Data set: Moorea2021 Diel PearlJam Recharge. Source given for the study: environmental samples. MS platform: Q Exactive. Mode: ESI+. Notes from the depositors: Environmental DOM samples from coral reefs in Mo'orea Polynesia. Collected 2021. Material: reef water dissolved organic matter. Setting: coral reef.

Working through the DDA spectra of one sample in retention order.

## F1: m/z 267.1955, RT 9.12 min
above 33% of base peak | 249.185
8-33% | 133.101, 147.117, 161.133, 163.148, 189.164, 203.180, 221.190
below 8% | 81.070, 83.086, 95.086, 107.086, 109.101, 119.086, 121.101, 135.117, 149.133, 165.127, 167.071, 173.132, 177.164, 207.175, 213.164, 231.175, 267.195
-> Level 3: related to the [M+H-H2O]+ ion of 12,15-dihydroxy-7-methyl-8-oxabicyclo[11.3.0]hexadeca-2,10-dien-9-one, CC1CCCC=CC2CC(O)CC2C(O)C=CC(=O)O1, with +H4 (+4.0313 Da). That gives C16H27O3+. Reads as four more hydrogens. The link is tentative.
Peaks:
  81.070 = C6H9+ (loss of C10H18O3)
  83.086 = C6H11+ (loss of C10H16O3)
  95.086 = C7H11+ (loss of C9H16O3)
  107.086 = C8H11+ (loss of C8H16O3)
  109.101 = C8H13+ (loss of C8H14O3)
  119.086 = C9H11+ (loss of C7H16O3)
  121.101 = C9H13+ (loss of C7H14O3)
  133.101 = C10H13+ (loss of C6H14O3)
  135.117 = C10H15+ (loss of C6H12O3)
  147.117 = C11H15+ (loss of C5H12O3)
  149.133 = C11H17+ (loss of C5H10O3)
  161.133 = C12H17+ (loss of C4H10O3)
  163.148 = C12H19+ (loss of C4H8O3)
  173.132 = C13H17+ (loss of C3H10O3)
  177.164 = C13H21+ (loss of C3H6O3)
  189.164 = C14H21+ (loss of C2H6O3)
  203.180 = C15H23+ (loss of CH2O2 + H2O)
  207.175 = C14H23O+ (loss of C2H4O2)
  213.164 = C16H21+ (loss of 3 H2O)
  221.190 = C15H25O+ (loss of CH2O2)
  231.175 = C16H23O+ (loss of 2 H2O)
  249.185 = C16H25O2+ (loss of H2O)
  267.195 = C16H27O3+ precursor

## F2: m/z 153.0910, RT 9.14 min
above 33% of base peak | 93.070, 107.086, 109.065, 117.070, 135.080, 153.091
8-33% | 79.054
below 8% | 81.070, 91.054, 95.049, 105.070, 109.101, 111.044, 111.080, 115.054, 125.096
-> The ion is C9H13O2+. Estimated probability 1.00.
Peaks:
  79.054 = C6H7+ (loss of C3H6O2)
  81.070 = C6H9+ (loss of C3H4O2)
  91.054 = C7H7+ (loss of C2H6O2)
  93.070 = C7H9+ (loss of C2H4O2)
  95.049 = C6H7O+ (loss of C3H6O)
  107.086 = C8H11+ (loss of CH2O2)
  109.065 = C7H9O+ (loss of C2H4O)
  111.080 = C7H11O+ (loss of C2H2O)
  117.070 = C9H9+ (loss of 2 H2O)
  125.096 = C8H13O+ (loss of CO)
  135.080 = C9H11O+ (loss of H2O)
  153.091 = C9H13O2+ precursor

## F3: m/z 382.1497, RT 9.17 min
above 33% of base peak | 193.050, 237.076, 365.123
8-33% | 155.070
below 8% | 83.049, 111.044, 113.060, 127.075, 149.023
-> Ion C18H24NO8+, likely [M+NH4]+ of C18H20O8; structure open. Class: Carboxylic acids and derivatives. Estimated probability 0.94.
Ranked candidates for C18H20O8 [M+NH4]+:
  O=C1CCCCC(=O)OCCOC(=O)c2cccc(c2)C(=O)OCCO1 0.15
  O=C1CCCCC(=O)OCCOC(=O)c2ccccc2C(=O)OCCO1 (in silico) 0.05
  O=C1CCCCC(=O)OCCOC(=O)c2ccc(cc2)C(=O)OCCO1 (in silico) 0.03
  not listed 0.77
Peaks:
  149.023 = C8H5O3+
  155.070 = C8H11O3+
  193.050 = C10H9O4+ (loss of C8H15NO4)
  237.076 = C12H13O5+ (loss of C6H11NO3)
  365.123 = C18H21O8+ (loss of NH3)

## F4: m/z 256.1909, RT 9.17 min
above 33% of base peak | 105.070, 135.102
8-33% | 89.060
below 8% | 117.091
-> Ion C14H26NO3+, likely [M+NH4]+ of C14H22O3; structure open. Class: Benzene and substituted derivatives. Estimated probability 0.93.
Ranked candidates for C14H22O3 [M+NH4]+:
  CCOCCOCCOC(C)c1ccccc1 (in silico) 0.15
  not listed 0.85
Peaks:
  105.070 = C8H9+ (loss of C6H17NO3)
  117.091 = C6H13O2+ (loss of C8H13NO)
  135.102 = C6H15O3+ (loss of C8H11N)

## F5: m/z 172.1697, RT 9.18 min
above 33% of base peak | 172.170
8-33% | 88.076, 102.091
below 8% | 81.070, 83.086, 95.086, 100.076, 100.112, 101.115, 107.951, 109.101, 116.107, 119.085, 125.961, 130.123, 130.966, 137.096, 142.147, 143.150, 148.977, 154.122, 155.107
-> Ion C10H22NO+, likely [M+H]+ of C10H21NO; structure open. Estimated probability 0.96.
Ranked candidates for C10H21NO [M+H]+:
  Decanamide, CCCCCCCCCC(N)=O 0.12
  N,N-Dimethyloctanamide, CCCCCCCC(=O)N(C)C 0.07
  not listed 0.81
Peaks:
  81.070 = C6H9+ (loss of C4H13NO)
  88.076 = C4H10NO+ (loss of C6H12)
  95.086 = C7H11+ (loss of C3H11NO)
  100.076 = C5H10NO+ (loss of C5H12)
  100.112 = C6H14N+ (loss of C4H8O)
  102.091 = C5H12NO+ (loss of C5H10)
  109.101 = C8H13+ (loss of C2H9NO)
  116.107 = C6H14NO+ (loss of C4H8)
  130.123 = C7H16NO+ (loss of C3H6)
  172.170 = C10H22NO+ precursor

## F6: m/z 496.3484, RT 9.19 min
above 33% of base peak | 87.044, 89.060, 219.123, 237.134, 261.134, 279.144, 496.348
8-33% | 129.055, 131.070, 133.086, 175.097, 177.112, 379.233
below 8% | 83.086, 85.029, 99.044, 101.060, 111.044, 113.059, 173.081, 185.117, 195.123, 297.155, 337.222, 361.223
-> Ion C24H50NO9+, likely [M+NH4]+ of C24H46O9; structure open. Estimated probability 0.92.
Peaks:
  83.086 = C6H11+
  87.044 = C4H7O2+
  89.060 = C4H9O2+
  113.059 = C6H9O2+
  129.055 = C6H9O3+
  131.070 = C6H11O3+
  133.086 = C6H13O3+
  173.081 = C8H13O4+
  175.097 = C8H15O4+
  177.112 = C8H17O4+
  195.123 = C8H19O5+
  219.123 = C10H19O5+
  237.134 = C10H21O6+
  261.134 = C12H21O6+
  279.144 = C12H23O7+
  297.155 = C12H25O8+ (loss of C12H25NO)
  379.233 = C18H35O8+ (loss of C6H15NO)
  496.348 = C24H50NO9+ precursor

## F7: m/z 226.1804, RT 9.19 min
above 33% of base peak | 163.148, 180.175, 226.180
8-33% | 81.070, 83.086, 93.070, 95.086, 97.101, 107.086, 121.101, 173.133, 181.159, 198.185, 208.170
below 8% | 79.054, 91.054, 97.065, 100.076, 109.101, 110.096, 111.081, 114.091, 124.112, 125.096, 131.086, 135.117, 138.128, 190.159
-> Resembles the [M+H-H2O]+ spectrum of Brassylic acid (O=C(O)CCCCCCCCCCCC(=O)O, m/z 227.1642); the precursor differs by +HN -O. Ion formula C13H24NO2+. Suggests O replaced by NH (such as acid to amide). The link is tentative.
Peaks:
  79.054 = C6H7+ (loss of C7H17NO2)
  81.070 = C6H9+ (loss of C7H15NO2)
  83.086 = C6H11+ (loss of C7H13NO2)
  91.054 = C7H7+ (loss of C6H17NO2)
  93.070 = C7H9+ (loss of C6H15NO2)
  95.086 = C7H11+ (loss of C6H13NO2)
  97.065 = C6H9O+ (loss of C7H15NO)
  97.101 = C7H13+ (loss of C6H11NO2)
  100.076 = C5H10NO+ (loss of C8H14O)
  107.086 = C8H11+ (loss of C5H13NO2)
  109.101 = C8H13+ (loss of C5H11NO2)
  110.096 = C7H12N+ (loss of C6H12O2)
  111.081 = C7H11O+ (loss of C6H13NO)
  114.091 = C6H12NO+ (loss of C7H12O)
  121.101 = C9H13+ (loss of C4H11NO2)
  124.112 = C8H14N+ (loss of C5H10O2)
  125.096 = C8H13O+ (loss of C5H11NO)
  131.086 = C10H11+ (loss of C3H13NO2)
  135.117 = C10H15+ (loss of C3H9NO2)
  138.128 = C9H16N+ (loss of C4H8O2)
  163.148 = C12H19+ (loss of CH5NO2)
  173.133 = C13H17+ (loss of 2 H2O + NH3)
  180.175 = C12H22N+ (loss of CH2O2)
  181.159 = C12H21O+ (loss of CH3NO)
  190.159 = C13H20N+ (loss of 2 H2O)
  208.170 = C13H22NO+ (loss of H2O)
  226.180 = C13H24NO2+ precursor

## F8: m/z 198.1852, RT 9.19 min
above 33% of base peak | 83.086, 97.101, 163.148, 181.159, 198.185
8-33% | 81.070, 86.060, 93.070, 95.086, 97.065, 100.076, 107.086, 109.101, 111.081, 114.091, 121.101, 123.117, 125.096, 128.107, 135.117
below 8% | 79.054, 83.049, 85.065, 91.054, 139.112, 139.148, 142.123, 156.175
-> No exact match. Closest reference: 3-hydroxylauric acid, CCCCCCCCCC(O)CC(=O)O ([M+H-H2O]+ 199.1693), shifted by -0.9840 (+HN -O). Ion formula C12H24NO+. Reads as O replaced by NH (such as acid to amide).
Peaks:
  79.054 = C6H7+ (loss of C6H17NO)
  81.070 = C6H9+ (loss of C6H15NO)
  83.049 = C5H7O+ (loss of C7H17N)
  83.086 = C6H11+ (loss of C6H13NO)
  85.065 = C5H9O+ (loss of C7H15N)
  86.060 = C4H8NO+ (loss of C8H16)
  93.070 = C7H9+ (loss of C5H15NO)
  95.086 = C7H11+ (loss of C5H13NO)
  97.065 = C6H9O+ (loss of C6H15N)
  97.101 = C7H13+ (loss of C5H11NO)
  100.076 = C5H10NO+ (loss of C7H14)
  107.086 = C8H11+ (loss of C4H13NO)
  109.101 = C8H13+ (loss of C4H11NO)
  111.081 = C7H11O+ (loss of C5H13N)
  114.091 = C6H12NO+ (loss of C6H12)
  121.101 = C9H13+ (loss of C3H11NO)
  123.117 = C9H15+ (loss of C3H9NO)
  125.096 = C8H13O+ (loss of C4H11N)
  128.107 = C7H14NO+ (loss of C5H10)
  135.117 = C10H15+ (loss of C2H9NO)
  139.112 = C9H15O+ (loss of C3H9N)
  139.148 = C10H19+ (loss of C2H5NO)
  142.123 = C8H16NO+ (loss of C4H8)
  163.148 = C12H19+ (loss of H2O + NH3)
  181.159 = C12H21O+ (loss of NH3)
  198.185 = C12H24NO+ precursor

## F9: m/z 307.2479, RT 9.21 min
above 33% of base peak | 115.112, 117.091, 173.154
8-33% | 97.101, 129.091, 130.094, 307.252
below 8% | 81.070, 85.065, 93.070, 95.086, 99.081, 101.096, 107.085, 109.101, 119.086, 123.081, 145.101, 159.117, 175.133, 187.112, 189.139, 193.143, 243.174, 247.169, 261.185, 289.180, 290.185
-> Ion C16H35O5+, likely [M+H]+ of C16H34O5; structure open. Class: Organooxygen compounds. Estimated probability 0.98.
Peaks:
  81.070 = C6H9+
  95.086 = C7H11+
  97.101 = C7H13+
  101.096 = C6H13O+
  115.112 = C7H15O+ (loss of C9H20O4)
  117.091 = C6H13O2+ (loss of C10H22O3)
  129.091 = C7H13O2+ (loss of C9H22O3)
  173.154 = C10H21O2+ (loss of C6H14O3)
  175.133 = C9H19O3+ (loss of C7H16O2)
  307.252 = C16H35O5+ precursor

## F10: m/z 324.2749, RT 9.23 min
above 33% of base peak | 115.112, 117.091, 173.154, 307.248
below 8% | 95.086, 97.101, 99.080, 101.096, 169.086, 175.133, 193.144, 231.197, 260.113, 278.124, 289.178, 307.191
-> Ion C16H38NO5+, likely [M+NH4]+ of C16H34O5; structure open. Class: Organooxygen compounds. Estimated probability 0.99.
Ranked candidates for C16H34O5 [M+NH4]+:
  CCCCOCC(C)OCC(C)OCC(C)OCC(C)O 0.45
  3-[3-[3-(3-butoxypropoxy)propoxy]propoxy]propan-1-ol, CCCCOCCCOCCCOCCCOCCCO 0.16
  2-[2-[2-(2-butoxypropoxy)propoxy]propoxy]propan-1-ol, CCCCOC(C)COC(C)COC(C)COC(C)CO 0.04
  not listed 0.35
Peaks:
  97.101 = C7H13+
  101.096 = C6H13O+
  115.112 = C7H15O+
  117.091 = C6H13O2+
  173.154 = C10H21O2+ (loss of C6H17NO3)
  175.133 = C9H19O3+ (loss of C7H19NO2)
  307.248 = C16H35O5+ (loss of NH3)

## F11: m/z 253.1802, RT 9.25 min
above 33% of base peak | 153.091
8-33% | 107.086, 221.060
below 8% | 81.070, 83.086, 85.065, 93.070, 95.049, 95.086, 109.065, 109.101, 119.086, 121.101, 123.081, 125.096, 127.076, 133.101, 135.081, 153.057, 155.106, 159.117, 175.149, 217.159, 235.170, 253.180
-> The ion is C15H25O3+. Estimated probability 1.00.
Peaks:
  93.070 = C7H9+ (loss of C8H16O3)
  107.086 = C8H11+ (loss of C7H14O3)
  109.065 = C7H9O+ (loss of C8H16O2)
  109.101 = C8H13+ (loss of C7H12O3)
  121.101 = C9H13+ (loss of C6H12O3)
  135.081 = C9H11O+ (loss of C6H14O2)
  153.091 = C9H13O2+ (loss of C6H12O)
  217.159 = C15H21O+ (loss of 2 H2O)
  235.170 = C15H23O2+ (loss of H2O)
  253.180 = C15H25O3+ precursor

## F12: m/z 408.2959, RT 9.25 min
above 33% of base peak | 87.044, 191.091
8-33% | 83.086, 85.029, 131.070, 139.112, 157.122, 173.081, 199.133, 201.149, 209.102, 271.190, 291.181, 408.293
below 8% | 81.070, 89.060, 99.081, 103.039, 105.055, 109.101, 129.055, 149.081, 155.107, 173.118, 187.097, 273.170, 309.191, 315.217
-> Ion C20H42NO7+, likely [M+NH4]+ of C20H38O7; structure open. Estimated probability 0.95.
Peaks:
  83.086 = C6H11+
  85.029 = C4H5O2+
  87.044 = C4H7O2+
  89.060 = C4H9O2+
  103.039 = C4H7O3+
  105.055 = C4H9O3+
  109.101 = C8H13+
  129.055 = C6H9O3+
  131.070 = C6H11O3+
  139.112 = C9H15O+
  157.122 = C9H17O2+
  173.081 = C8H13O4+
  187.097 = C9H15O4+
  191.091 = C8H15O5+
  199.133 = C11H19O3+
  201.149 = C11H21O3+
  209.102 = C8H17O6+ (loss of C12H25NO)
  291.181 = C14H27O6+ (loss of C6H15NO)
  309.191 = C14H29O7+ (loss of C6H13N)
  315.217 = C17H31O5+ (loss of C3H11NO2)
  408.293 = C20H42NO7+ precursor

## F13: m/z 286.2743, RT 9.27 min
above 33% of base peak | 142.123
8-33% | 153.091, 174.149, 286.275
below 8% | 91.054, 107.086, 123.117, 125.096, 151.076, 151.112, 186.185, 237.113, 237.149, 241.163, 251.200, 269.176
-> The ion is C17H36NO2+. Estimated probability 0.99.
Peaks:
  91.054 = C7H7+ (loss of C10H29NO2)
  142.123 = C8H16NO+ (loss of C9H20O)
  151.112 = C10H15O+ (loss of C7H21NO)
  174.149 = C9H20NO2+ (loss of C8H16)
  286.275 = C17H36NO2+ precursor

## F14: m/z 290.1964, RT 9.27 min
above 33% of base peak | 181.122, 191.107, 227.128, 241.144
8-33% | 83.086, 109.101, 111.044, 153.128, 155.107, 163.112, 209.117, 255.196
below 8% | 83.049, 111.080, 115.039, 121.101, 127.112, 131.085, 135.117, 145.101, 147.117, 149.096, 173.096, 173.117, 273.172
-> Ion C14H28NO5+, likely [M+NH4]+ of C14H24O5; structure open. Estimated probability 0.99.
Peaks:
  83.086 = C6H11+
  109.101 = C8H13+ (loss of C6H15NO5)
  111.044 = C6H7O2+ (loss of C8H21NO3)
  111.080 = C7H11O+ (loss of C7H17NO4)
  127.112 = C8H15O+ (loss of C6H13NO4)
  135.117 = C10H15+ (loss of C4H13NO5)
  145.101 = C11H13+ (loss of C3H15NO5)
  153.128 = C10H17O+ (loss of C4H11NO4)
  155.107 = C9H15O2+ (loss of C5H13NO3)
  163.112 = C11H15O+ (loss of C3H13NO4)
  173.096 = C12H13O+ (loss of C2H15NO4)
  181.122 = C11H17O2+ (loss of C3H11NO3)
  191.107 = C12H15O2+ (loss of C2H13NO3)
  209.117 = C12H17O3+ (loss of C2H11NO2)
  227.128 = C12H19O4+ (loss of C2H9NO)
  241.144 = C13H21O4+ (loss of CH7NO)

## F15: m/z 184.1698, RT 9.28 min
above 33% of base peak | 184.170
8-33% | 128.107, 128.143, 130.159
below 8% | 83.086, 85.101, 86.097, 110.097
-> Ion C11H22NO+, likely [M+H]+ of C11H21NO; structure open. Estimated probability 0.98.
Ranked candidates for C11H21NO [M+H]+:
  N,N-dibutylprop-2-enamide, C=CC(=O)N(CCCC)CCCC 0.14
  not listed 0.86
Peaks:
  83.086 = C6H11+ (loss of C5H11NO)
  110.097 = C7H12N+ (loss of C4H10O)
  128.107 = C7H14NO+ (loss of C4H8)
  128.143 = C8H18N+ (loss of C3H4O)
  130.159 = C8H20N+ (loss of C3H2O)
  184.170 = C11H22NO+ precursor

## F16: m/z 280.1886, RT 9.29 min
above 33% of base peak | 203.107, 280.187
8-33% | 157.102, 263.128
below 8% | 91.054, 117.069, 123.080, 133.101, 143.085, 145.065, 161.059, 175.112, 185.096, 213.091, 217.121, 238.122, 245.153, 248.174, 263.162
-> No confident match or formula.

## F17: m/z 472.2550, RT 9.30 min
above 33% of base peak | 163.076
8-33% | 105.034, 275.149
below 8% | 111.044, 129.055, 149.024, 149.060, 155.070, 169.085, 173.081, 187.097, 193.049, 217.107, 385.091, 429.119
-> Ion C23H38NO9+, likely [M+NH4]+ of C23H34O9; structure open. Class: Benzene and substituted derivatives. Estimated probability 0.96.
Peaks:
  105.034 = C7H5O+
  111.044 = C6H7O2+
  149.024 = C8H5O3+
  155.070 = C8H11O3+
  163.076 = C10H11O2+
  173.081 = C8H13O4+
  193.049 = C10H9O4+
  217.107 = C10H17O5+
  275.149 = C13H23O6+ (loss of C10H15NO3)

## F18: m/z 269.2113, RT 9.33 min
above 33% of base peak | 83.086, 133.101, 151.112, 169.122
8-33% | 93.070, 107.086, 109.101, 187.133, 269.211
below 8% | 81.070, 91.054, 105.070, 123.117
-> The ion is C16H29O3+. Estimated probability 0.99.
Peaks:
  83.086 = C6H11+ (loss of C10H18O3)
  93.070 = C7H9+ (loss of C9H20O3)
  107.086 = C8H11+ (loss of C8H18O3)
  109.101 = C8H13+ (loss of C8H16O3)
  123.117 = C9H15+ (loss of C7H14O3)
  133.101 = C10H13+ (loss of C6H16O3)
  151.112 = C10H15O+ (loss of C6H14O2)
  169.122 = C10H17O2+ (loss of C6H12O)
  187.133 = C10H19O3+ (loss of C6H10)
  269.211 = C16H29O3+ precursor

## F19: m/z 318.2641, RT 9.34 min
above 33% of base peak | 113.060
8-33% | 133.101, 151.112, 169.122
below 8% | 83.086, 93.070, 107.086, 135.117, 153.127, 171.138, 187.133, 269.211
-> Formula only (level 4): ion C17H36NO4+; adduct uncertain.
Peaks:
  93.070 = C7H9+
  113.060 = C6H9O2+
  133.101 = C10H13+ (loss of C7H23NO4)
  151.112 = C10H15O+ (loss of C7H21NO3)
  169.122 = C10H17O2+ (loss of C7H19NO2)
  269.211 = C16H29O3+ (loss of CH7NO)

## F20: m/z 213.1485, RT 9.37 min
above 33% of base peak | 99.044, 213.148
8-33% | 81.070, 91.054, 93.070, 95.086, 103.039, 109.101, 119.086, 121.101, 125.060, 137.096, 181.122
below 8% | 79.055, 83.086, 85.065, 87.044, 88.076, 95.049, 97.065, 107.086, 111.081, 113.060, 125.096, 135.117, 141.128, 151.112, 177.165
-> The ion is C12H21O3+. Estimated probability 1.00.
Peaks:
  79.055 = C6H7+ (loss of C6H14O3)
  81.070 = C6H9+ (loss of C6H12O3)
  91.054 = C7H7+ (loss of C5H14O3)
  93.070 = C7H9+ (loss of C5H12O3)
  95.086 = C7H11+ (loss of C5H10O3)
  99.044 = C5H7O2+ (loss of C7H14O)
  103.039 = C4H7O3+ (loss of C8H14)
  107.086 = C8H11+ (loss of C4H10O3)
  109.101 = C8H13+ (loss of C4H8O3)
  119.086 = C9H11+ (loss of C3H10O3)
  121.101 = C9H13+ (loss of C3H8O3)
  125.060 = C7H9O2+ (loss of C5H12O)
  135.117 = C10H15+ (loss of C2H6O3)
  137.096 = C9H13O+ (loss of C3H8O2)
  151.112 = C10H15O+ (loss of C2H6O2)
  181.122 = C11H17O2+ (loss of CH4O)
  213.148 = C12H21O3+ precursor
